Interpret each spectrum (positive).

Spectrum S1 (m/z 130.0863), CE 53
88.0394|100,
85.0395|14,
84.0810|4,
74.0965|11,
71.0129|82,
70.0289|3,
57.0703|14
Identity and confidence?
Ion C6H12NO2+, likely [M+H]+ of C6H11NO2; structure open. Observed at 27.1 min.
Candidates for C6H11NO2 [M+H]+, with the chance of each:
- CC(C)NC(=O)C=CO (in silico) 0.09
- 3-propoxyprop-2-enamide, CCCOC=CC(N)=O 0.03
- 3-hydroxy-N-propylprop-2-enamide, CCCNC(=O)C=CO 0.03
- not listed 0.85

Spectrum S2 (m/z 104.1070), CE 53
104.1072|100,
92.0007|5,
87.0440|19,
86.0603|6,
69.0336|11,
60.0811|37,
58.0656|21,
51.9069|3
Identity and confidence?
Main product ions: 60.0811 C3H10N+, 58.0656 C3H8N+. [M]+ of C5H14NO: Choline, C[N+](C)(C)CCO. Observed at 27.1 min.
Candidates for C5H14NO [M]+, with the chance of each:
- Choline, C[N+](C)(C)CCO 0.95
- not listed 0.05

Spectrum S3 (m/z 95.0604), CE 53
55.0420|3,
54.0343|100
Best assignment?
The ion is C5H7N2+. Observed at 27.2 min.

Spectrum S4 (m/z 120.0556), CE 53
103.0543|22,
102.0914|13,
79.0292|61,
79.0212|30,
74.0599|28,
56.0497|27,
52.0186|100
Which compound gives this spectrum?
The ion is C6H6N3+. Observed at 27.3 min.

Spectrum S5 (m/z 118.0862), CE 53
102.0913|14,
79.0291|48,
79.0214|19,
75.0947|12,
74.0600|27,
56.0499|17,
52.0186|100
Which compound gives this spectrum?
Assigned ions: 74.0600 C3H8NO+, 56.0499 C3H6N+, 52.0186 C3H2N+. The ion is C5H12NO2+. Observed at 27.3 min.

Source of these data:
Acquired on: Thermo Q Exactive Orbitrap
Run type: pooled QC
Run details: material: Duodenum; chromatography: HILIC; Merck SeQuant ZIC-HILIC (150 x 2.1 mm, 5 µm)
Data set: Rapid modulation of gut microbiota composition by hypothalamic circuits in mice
